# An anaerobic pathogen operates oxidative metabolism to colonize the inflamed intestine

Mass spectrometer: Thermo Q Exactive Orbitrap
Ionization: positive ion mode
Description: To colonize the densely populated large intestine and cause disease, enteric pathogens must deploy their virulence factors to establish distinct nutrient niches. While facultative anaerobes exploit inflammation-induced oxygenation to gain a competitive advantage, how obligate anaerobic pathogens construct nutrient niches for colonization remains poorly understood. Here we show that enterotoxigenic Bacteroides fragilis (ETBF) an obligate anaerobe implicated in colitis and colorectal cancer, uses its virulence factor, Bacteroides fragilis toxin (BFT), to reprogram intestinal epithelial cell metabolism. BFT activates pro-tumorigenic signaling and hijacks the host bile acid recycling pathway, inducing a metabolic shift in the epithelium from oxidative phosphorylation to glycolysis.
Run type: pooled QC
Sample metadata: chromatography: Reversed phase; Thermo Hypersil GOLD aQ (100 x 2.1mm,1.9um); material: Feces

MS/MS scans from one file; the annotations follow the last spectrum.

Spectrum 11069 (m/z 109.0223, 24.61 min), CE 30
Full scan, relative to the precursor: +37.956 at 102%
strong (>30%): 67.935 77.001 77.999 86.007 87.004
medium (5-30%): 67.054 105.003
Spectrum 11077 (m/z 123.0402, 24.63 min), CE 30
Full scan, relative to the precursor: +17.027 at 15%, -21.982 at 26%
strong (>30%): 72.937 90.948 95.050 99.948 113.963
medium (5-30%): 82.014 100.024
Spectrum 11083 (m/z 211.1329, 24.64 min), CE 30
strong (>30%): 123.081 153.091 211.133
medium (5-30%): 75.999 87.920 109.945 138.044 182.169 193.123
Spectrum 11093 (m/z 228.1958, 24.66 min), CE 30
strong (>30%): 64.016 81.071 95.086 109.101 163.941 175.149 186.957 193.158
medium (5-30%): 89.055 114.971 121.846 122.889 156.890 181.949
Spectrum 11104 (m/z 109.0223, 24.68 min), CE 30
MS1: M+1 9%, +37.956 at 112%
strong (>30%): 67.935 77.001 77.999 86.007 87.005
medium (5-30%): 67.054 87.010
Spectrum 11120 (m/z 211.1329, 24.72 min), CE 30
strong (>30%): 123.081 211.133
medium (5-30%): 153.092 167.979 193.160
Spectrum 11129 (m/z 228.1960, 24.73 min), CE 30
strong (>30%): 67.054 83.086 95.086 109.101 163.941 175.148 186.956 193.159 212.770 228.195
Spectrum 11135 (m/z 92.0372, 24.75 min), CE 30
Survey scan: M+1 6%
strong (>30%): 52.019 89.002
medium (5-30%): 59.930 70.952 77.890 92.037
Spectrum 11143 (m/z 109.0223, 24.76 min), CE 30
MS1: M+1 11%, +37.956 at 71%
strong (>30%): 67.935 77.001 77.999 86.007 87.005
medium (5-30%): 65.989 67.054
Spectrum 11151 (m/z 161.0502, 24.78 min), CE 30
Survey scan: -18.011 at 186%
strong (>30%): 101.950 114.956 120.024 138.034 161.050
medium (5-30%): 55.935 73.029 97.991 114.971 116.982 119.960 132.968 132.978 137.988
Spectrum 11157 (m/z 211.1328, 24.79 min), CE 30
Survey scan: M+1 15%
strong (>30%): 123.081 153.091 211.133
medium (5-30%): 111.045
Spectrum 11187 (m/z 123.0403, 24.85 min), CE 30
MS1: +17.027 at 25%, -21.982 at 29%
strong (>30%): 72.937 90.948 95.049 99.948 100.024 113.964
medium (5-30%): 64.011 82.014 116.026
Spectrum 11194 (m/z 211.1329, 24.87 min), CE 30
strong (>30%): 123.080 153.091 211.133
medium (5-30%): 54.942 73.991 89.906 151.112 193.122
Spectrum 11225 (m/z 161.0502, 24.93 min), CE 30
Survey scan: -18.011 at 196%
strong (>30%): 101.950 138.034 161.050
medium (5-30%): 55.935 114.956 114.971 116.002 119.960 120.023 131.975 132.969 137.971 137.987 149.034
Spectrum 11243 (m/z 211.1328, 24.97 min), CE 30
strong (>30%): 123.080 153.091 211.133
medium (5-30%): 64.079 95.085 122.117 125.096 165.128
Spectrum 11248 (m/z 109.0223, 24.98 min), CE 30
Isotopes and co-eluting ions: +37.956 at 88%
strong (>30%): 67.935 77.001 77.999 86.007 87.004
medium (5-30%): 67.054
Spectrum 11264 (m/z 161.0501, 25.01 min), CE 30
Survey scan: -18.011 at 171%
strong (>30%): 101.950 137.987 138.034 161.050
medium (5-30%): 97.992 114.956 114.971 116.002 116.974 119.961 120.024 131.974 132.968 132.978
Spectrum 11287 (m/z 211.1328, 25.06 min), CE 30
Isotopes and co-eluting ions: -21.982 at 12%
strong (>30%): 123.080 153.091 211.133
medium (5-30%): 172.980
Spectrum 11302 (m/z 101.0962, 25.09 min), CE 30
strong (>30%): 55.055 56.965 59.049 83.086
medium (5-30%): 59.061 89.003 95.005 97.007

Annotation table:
11069 (109.0223): Unassigned.
11077 (123.0402): Unknown.
11083 (211.1329): The ion is C12H19O3+.
Candidates for C12H18O3 [M+H]+, with the chance of each: 7-methyl-1-(3-oxobutyl)-8-oxabicyclo[3.2.1]octan-3-one, CC(=O)CCC12CC(=O)CC(CC1C)O2, p=0.19 | 5,5-dimethyl-2-(3-oxobutyl)cyclohexane-1,3-dione, CC(=O)CCC1C(=O)CC(C)(C)CC1=O, p=0.07 | not listed, p=0.74
11093 (228.1958): The ion is C13H26NO2+.
11104 (109.0223): Unknown.
11120 (211.1329): Assigned ions: 153.092 C9H13O2+, 123.081 C8H11O+. The ion is C12H19O3+.
11129 (228.1960): The ion is C13H26NO2+.
11135 (92.0372): Not annotated.
11143 (109.0223): Unknown.
11151 (161.0502): Unknown.
11157 (211.1328): The ion is C12H19O3+.
11187 (123.0403): No confident match or formula.
11194 (211.1329): The ion is C12H19O3+.
11225 (161.0502): Not annotated.
11243 (211.1328): The ion is C12H19O3+.
11248 (109.0223): No confident match or formula.
11264 (161.0501): No confident match or formula.
11287 (211.1328): The ion is C12H19O3+.
11302 (101.0962): The ion is C6H13O+.
